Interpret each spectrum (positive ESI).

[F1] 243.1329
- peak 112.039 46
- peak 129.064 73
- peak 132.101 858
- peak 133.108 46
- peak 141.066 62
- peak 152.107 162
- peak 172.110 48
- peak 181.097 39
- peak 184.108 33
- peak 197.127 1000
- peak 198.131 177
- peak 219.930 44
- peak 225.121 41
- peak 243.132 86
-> The ion is C11H19N2O4+. RT = 5.0 min.
Assigned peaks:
- 243.132 C11H19N2O4+ precursor
- 197.127 C10H17N2O2+
- 152.107 C9H14NO+
- 141.066 C6H9N2O2+
- 132.101 C6H14NO2+
- 112.039 C5H6NO2+

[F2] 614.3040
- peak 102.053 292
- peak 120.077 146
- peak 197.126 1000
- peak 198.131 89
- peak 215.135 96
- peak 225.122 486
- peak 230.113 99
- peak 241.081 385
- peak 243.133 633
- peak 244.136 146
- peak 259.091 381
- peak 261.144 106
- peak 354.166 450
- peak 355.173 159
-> The ion is C27H44N5O11+. RT = 6.0 min.
Assigned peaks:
- 354.166 C16H24N3O6+
- 261.144 C11H21N2O5+
- 259.091 C10H15N2O6+
- 243.133 C11H19N2O4+
- 241.081 C10H13N2O5+
- 230.113 C9H16N3O4+
- 225.122 C11H17N2O3+
- 197.126 C8H15N5O+•
- 120.077 C3H10N3O2+

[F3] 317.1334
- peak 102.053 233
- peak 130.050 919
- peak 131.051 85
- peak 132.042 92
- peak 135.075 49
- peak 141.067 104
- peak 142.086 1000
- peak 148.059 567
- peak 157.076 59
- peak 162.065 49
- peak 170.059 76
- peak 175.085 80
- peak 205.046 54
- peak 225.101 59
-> Ion C13H21N2O7+, likely [M+H]+ of C13H20N2O7; structure open. Class: Carboxylic acids and derivatives. RT = 5.4 min.
Assigned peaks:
- 205.046 C6H9N2O6+
- 175.085 C10H11N2O+
- 170.059 C11H8NO+
- 157.076 C10H9N2+
- 148.059 C5H10NO4+
- 142.086 C7H12NO2+
- 135.075 C4H11N2O3+
- 130.050 C5H8NO3+

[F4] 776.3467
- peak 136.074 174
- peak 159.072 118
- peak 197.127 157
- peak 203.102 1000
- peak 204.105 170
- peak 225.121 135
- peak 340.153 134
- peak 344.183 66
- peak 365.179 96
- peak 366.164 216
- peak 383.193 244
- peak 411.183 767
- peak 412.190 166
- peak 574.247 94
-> Ion C35H50N7O13+, likely [M+H]+ of C35H49N7O13; structure open. RT = 6.8 min.
Assigned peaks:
- 383.193 C17H27N4O6+
- 203.102 C8H15N2O4+
- 197.127 C10H17N2O2+
Possible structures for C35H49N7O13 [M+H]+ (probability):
- CC(C)CC(NC(=O)C1CCC(=O)N1)C(=O)NC(CC(=O)O)C(=O)NC(C)C(=O)NC(Cc1ccc(O)cc1)C(=O)N1CCCC1C(=O)NC(CO)C(=O)O (in silico): 0.10
- not listed: 0.90

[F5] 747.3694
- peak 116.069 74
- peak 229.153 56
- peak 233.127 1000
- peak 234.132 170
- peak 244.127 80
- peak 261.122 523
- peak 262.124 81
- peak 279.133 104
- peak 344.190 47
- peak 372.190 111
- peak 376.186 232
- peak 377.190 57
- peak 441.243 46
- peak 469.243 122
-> Ion C39H51N6O9+, likely [M+H]+ of C39H50N6O9; structure open. RT = 5.9 min.
Assigned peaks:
- 376.186 C19H26N3O5+
- 372.190 C20H26N3O4+
- 261.122 C14H17N2O3+
- 233.127 C13H17N2O2+
- 229.153 C11H21N2O3+

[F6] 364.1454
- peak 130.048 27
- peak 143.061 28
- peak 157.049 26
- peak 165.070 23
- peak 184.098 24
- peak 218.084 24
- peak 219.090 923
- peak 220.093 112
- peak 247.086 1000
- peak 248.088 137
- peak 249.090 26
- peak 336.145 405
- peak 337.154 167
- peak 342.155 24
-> Ion C24H18N3O+, likely [M+H]+ of C24H17N3O; structure open. RT = 7.4 min.
Assigned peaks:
- 247.086 C16H11N2O+
- 219.090 C15H11N2+
Possible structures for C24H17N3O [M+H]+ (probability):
- Trisindoline, O=C1Nc2ccccc2C1(c1c[nH]c2ccccc12)c1c[nH]c2ccccc12: 0.30
- 3,3-bis(1H-indol-2-yl)-1H-indol-2-one, O=C1Nc2ccccc2C1(c1cc2ccccc2[nH]1)c1cc2ccccc2[nH]1: 0.10
- O=C1Nc2ccccc2C1(c1cc2ccccc2[nH]1)c1c[nH]c2ccccc12 (in silico): 0.03
- not listed: 0.57

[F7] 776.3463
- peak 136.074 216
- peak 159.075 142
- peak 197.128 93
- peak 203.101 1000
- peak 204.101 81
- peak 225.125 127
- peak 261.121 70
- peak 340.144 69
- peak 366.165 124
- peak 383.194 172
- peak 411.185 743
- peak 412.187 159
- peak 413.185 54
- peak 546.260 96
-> Ion C35H50N7O13+, likely [M+H]+ of C35H49N7O13; structure open. Class: Polypeptides. RT = 7.4 min.
Assigned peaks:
- 204.101 C12H14NO2+
- 203.101 C8H15N2O4+
- 197.128 C10H17N2O2+
- 159.075 C6H11N2O3+
- 136.074 C6H8N4+•
Possible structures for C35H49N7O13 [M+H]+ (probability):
- CC(C)CC(NC(=O)C1CCC(=O)N1)C(=O)NC(CC(=O)O)C(=O)NC(C)C(=O)NC(Cc1ccc(O)cc1)C(=O)N1CCCC1C(=O)NC(CO)C(=O)O (in silico): 0.10
- not listed: 0.90

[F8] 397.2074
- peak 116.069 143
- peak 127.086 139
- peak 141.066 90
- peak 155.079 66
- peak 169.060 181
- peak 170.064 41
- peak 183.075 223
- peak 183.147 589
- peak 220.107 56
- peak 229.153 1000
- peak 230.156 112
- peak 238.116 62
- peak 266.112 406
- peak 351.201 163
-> Ion C18H29N4O6+, likely [M+H]+ of C18H28N4O6; structure open. RT = 4.8 min.
Assigned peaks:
- 351.201 C17H27N4O4+
- 266.112 C12H16N3O4+
- 238.116 C11H16N3O3+
- 229.153 C11H21N2O3+
- 220.107 C11H14N3O2+
- 183.147 C10H19N2O+
- 183.075 C8H11N2O3+
- 169.060 C7H9N2O3+
- 141.066 C6H9N2O2+
- 127.086 C6H11N2O+
- 116.069 C5H10NO2+
Possible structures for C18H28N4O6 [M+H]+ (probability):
- CCC(C)C(NC(=O)C1CCCN1C(=O)CNC(=O)C1CCC(=O)N1)C(=O)O (in silico): 0.12
- CC(C)CC(NC(=O)C1CCCN1C(=O)CNC(=O)C1CCC(=O)N1)C(=O)O (in silico): 0.06
- not listed: 0.82

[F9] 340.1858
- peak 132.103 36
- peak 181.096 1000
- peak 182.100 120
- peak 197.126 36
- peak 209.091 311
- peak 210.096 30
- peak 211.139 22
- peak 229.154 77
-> Ion C16H26N3O5+, likely [M+H]+ of C16H25N3O5; structure open. RT = 4.9 min.
Assigned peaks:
- 229.154 C11H21N2O3+
- 209.091 C10H13N2O3+
- 181.096 C9H13N2O2+
Possible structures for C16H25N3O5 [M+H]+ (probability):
- CCC(C)C(NC(=O)C1CCCN1C(=O)C1CCC(=O)N1)C(=O)O (in silico): 0.06
- CC(C)CC(NC(=O)C1CCCN1C(=O)C1CCC(=O)N1)C(=O)O (in silico): 0.04
- not listed: 0.90

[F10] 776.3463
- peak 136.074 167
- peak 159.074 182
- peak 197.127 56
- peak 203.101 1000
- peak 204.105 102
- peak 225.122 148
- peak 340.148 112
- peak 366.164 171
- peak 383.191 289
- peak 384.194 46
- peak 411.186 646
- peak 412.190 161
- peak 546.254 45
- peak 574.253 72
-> Ion C35H50N7O13+, likely [M+H]+ of C35H49N7O13; structure open. Class: Polypeptides. RT = 6.8 min.
Assigned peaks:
- 574.253 C32H36N3O7+
- 340.148 C15H22N3O6+
- 225.122 C11H17N2O3+
- 203.101 C8H15N2O4+
Possible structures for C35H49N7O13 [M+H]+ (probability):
- CC(C)CC(NC(=O)C1CCC(=O)N1)C(=O)NC(CC(=O)O)C(=O)NC(C)C(=O)NC(Cc1ccc(O)cc1)C(=O)N1CCCC1C(=O)NC(CO)C(=O)O (in silico): 0.10
- not listed: 0.90

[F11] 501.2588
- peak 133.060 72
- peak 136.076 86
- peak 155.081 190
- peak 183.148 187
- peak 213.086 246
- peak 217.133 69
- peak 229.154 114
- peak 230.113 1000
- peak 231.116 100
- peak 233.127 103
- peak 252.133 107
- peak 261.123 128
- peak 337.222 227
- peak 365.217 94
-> Unknown. RT = 4.8 min

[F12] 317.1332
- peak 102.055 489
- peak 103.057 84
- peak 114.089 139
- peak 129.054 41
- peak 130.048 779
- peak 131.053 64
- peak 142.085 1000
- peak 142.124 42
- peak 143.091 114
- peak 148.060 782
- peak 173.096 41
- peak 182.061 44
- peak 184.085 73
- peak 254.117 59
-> Ion C13H21N2O7+, likely [M+H]+ of C13H20N2O7; structure open. Class: Carboxylic acids and derivatives. RT = 5.3 min.
Assigned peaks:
- 173.096 C12H13O+
- 148.060 C5H10NO4+
- 142.085 C7H12NO2+
- 129.054 C6H9O3+
- 102.055 C4H8NO2+

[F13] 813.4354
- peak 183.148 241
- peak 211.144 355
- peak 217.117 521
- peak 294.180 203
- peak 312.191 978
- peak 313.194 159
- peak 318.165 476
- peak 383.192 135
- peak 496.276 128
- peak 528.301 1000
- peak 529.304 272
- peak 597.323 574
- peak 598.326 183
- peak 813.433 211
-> Ion C36H61N8O13+, likely [M+H]+ of C36H60N8O13; structure open. RT = 4.6 min.
Assigned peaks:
- 813.433 C36H61N8O13+ precursor
- 294.180 C15H24N3O3+
- 217.117 C9H17N2O4+
- 211.144 C11H19N2O2+
- 183.148 C10H19N2O+

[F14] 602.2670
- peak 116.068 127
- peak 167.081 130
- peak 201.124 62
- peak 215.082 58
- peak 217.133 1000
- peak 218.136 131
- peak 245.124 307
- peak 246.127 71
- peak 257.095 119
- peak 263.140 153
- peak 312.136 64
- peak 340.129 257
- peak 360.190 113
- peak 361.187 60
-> Ion C29H40N5O7S+, likely [M+H]+ of C29H39N5O7S; structure open. RT = 5.7 min.
Assigned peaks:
- 245.124 C9H17N4O4+
- 217.133 C13H17N2O+
- 215.082 C12H11N2O2+
- 167.081 C8H11N2O2+
Possible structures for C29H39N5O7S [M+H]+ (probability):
- CSCCC(NC(=O)C1CCC(=O)N1)C(=O)N1CCCC1C(=O)NC(Cc1ccccc1)C(=O)N1CCCC1C(=O)O (in silico): 0.22
- not listed: 0.78

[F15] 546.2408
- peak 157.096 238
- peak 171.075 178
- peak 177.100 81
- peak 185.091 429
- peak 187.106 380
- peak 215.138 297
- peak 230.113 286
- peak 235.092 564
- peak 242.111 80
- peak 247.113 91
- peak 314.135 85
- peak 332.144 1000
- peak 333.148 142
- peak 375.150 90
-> Ion C22H36N5O11+, likely [M+H]+ of C22H35N5O11; structure open. RT = 3.6 min.
Assigned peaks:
- 375.150 C14H23N4O8+
- 332.144 C13H22N3O7+
- 242.111 C10H16N3O4+
- 235.092 C8H15N2O6+
- 230.113 C9H16N3O4+
- 215.138 C10H19N2O3+
- 187.106 C8H15N2O3+
- 185.091 C8H13N2O3+
- 157.096 C7H13N2O2+
Possible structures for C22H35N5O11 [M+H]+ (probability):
- CC(C)C(NC(=O)C(N)CC(=O)O)C(=O)N1CCCC1C(=O)NC(CO)C(=O)NC(CCC(=O)O)C(=O)O (in silico): 0.22
- not listed: 0.78

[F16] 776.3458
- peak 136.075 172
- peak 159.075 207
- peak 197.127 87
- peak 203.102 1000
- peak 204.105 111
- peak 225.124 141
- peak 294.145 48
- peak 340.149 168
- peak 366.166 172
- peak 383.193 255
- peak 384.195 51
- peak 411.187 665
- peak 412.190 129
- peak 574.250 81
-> Ion C35H50N7O13+, likely [M+H]+ of C35H49N7O13; structure open. RT = 6.9 min.
Assigned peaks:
- 225.124 C11H17N2O3+
- 203.102 C8H15N2O4+
- 197.127 C10H17N2O2+
- 159.075 C6H11N2O3+
- 136.075 C8H10NO+
Possible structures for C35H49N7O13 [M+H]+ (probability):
- CC(C)CC(NC(=O)C1CCC(=O)N1)C(=O)NC(CC(=O)O)C(=O)NC(C)C(=O)NC(Cc1ccc(O)cc1)C(=O)N1CCCC1C(=O)NC(CO)C(=O)O (in silico): 0.10
- not listed: 0.90

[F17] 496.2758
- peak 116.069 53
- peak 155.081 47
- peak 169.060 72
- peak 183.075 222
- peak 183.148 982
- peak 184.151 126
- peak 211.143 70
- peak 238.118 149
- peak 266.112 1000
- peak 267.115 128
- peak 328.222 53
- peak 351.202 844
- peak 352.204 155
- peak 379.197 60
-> Ion C23H38N5O7+, likely [M+H]+ of C23H37N5O7; structure open. RT = 5.1 min.
Assigned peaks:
- 379.197 C18H27N4O5+
- 351.202 C17H27N4O4+
- 328.222 C16H30N3O4+
- 266.112 C12H16N3O4+
- 238.118 C11H16N3O3+
- 211.143 C11H19N2O2+
- 183.148 C10H19N2O+
- 183.075 C8H11N2O3+
- 169.060 C7H9N2O3+
- 155.081 C7H11N2O2+
- 116.069 C5H10NO2+
Possible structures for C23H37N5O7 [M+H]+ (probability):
- CCC(C)C(NC(=O)C1CCCN1C(=O)CNC(=O)C1CCC(=O)N1)C(=O)NC(C(=O)O)C(C)C (in silico): 0.15
- CC(C)CC(NC(=O)C1CCCN1C(=O)CNC(=O)C1CCC(=O)N1)C(=O)NC(C(=O)O)C(C)C (in silico): 0.04
- not listed: 0.81

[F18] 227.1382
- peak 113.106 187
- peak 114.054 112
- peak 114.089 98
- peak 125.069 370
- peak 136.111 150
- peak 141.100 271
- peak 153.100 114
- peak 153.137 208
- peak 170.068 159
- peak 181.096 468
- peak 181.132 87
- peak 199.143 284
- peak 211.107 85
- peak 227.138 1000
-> Ion C11H19N2O3+, likely [M+H]+ of C11H18N2O3; structure open. RT = 4.5 min.
Assigned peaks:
- 227.138 C11H19N2O3+ precursor
- 211.107 C10H15N2O3+
- 199.143 C10H19N2O2+
- 181.132 C10H17N2O+
- 181.096 C9H13N2O2+
- 170.068 C7H10N2O3+•
- 136.111 C9H14N+
- 114.054 C5H8NO2+
- 113.106 C6H13N2+

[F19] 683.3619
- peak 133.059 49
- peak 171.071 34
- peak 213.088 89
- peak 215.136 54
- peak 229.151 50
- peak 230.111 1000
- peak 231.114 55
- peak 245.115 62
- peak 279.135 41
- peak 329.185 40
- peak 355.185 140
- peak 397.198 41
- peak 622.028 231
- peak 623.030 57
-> Formula only (level 4): C38H44F2N8O2, [M+H]+. RT = 6.9 min.
Assigned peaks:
- 397.198 C25H27F2O2+
- 329.185 C12H22FN8O2+

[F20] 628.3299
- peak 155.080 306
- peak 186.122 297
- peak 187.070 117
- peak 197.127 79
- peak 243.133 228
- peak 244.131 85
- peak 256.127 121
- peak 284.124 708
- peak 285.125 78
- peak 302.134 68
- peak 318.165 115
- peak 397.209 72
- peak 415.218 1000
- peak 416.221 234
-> Ion C27H46N7O10+, likely [M+H]+ of C27H45N7O10; structure open. RT = 4.2 min.
Assigned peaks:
- 415.218 C18H31N4O7+
- 256.127 C11H18N3O4+
- 243.133 C11H19N2O4+
- 197.127 C10H17N2O2+
- 187.070 C7H11N2O4+
- 155.080 C7H11N2O2+
Possible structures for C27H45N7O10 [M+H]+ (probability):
- CCC(C)C(NC(=O)C(CCC(=O)O)NC(=O)CNC(=O)C1CCCN1C(=O)C(NC(=O)C(N)CC(N)=O)C(C)C)C(=O)O (in silico): 0.08
- CC(C)CC(NC(=O)C(CCC(=O)O)NC(=O)CNC(=O)C1CCCN1C(=O)C(NC(=O)C(N)CC(N)=O)C(C)C)C(=O)O (in silico): 0.03
- not listed: 0.89

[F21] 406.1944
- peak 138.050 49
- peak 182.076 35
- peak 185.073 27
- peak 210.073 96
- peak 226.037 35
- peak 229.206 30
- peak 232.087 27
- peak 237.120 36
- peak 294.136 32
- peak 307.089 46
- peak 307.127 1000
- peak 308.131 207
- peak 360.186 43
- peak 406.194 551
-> Ion C18H29N3NaO6+, likely [M+Na]+ of C18H29N3O6; structure open. RT = 6.4 min.
Assigned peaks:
- 406.194 C18H29N3NaO6+ precursor
- 360.186 C17H27N3NaO4+
- 307.089 C12H16N2NaO6+

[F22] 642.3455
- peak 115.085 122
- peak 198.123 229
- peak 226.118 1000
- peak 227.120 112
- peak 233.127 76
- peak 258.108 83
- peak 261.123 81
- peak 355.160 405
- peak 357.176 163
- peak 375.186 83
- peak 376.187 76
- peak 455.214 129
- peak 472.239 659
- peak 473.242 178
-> Ion C28H48N7O10+, likely [M+H]+ of C28H47N7O10; structure open. RT = 4.2 min.
Assigned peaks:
- 472.239 C20H34N5O8+
- 375.186 C15H27N4O7+
- 261.123 C14H17N2O3+
- 233.127 C13H17N2O2+
- 226.118 C10H16N3O3+
- 198.123 C9H16N3O2+
Possible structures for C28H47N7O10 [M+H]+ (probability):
- CCC(C)C(NC(=O)CN)C(=O)N1CCCC1C(=O)NC(CCC(N)=O)C(=O)NC(CCC(=O)O)C(=O)NC(C(=O)O)C(C)C (in silico): 0.10
- not listed: 0.90

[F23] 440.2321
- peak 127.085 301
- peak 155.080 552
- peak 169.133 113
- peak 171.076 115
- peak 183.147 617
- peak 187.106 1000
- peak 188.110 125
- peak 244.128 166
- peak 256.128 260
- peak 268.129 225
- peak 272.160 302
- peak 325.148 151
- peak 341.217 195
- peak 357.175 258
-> No annotation. RT = 4.0 min

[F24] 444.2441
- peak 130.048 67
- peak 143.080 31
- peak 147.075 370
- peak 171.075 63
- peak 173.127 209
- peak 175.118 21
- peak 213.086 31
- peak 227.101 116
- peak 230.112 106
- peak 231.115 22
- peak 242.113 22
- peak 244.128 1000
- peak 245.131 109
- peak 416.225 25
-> Ion C19H34N5O7+, likely [M+H]+ of C19H33N5O7; structure open. RT = 3.5 min.
Assigned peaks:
- 244.128 C10H18N3O4+
- 230.112 C9H16N3O4+
- 227.101 C10H15N2O4+
- 173.127 C8H17N2O2+
- 171.075 C7H11N2O3+
- 147.075 C5H11N2O3+
Possible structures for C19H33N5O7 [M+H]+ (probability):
- CCC(C)C(NC(=O)C(N)CO)C(=O)N1CCCC1C(=O)NC(CCC(N)=O)C(=O)O (in silico): 0.13
- CC(C)CC(NC(=O)C(N)CO)C(=O)N1CCCC1C(=O)NC(CCC(N)=O)C(=O)O (in silico): 0.06
- not listed: 0.81

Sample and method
Species: Cutibacterium acnes and Staphylococcus aureus
MS platform: maXis
This injection: material: culture supernatant XAD16 extract; setting: anaerobic culture; medium: BHI liquid medium; method: C18 reversed phase, ESI positive, maXis Q-TOF; treatment: coculture; strain: KPA171202 and JE2
Project: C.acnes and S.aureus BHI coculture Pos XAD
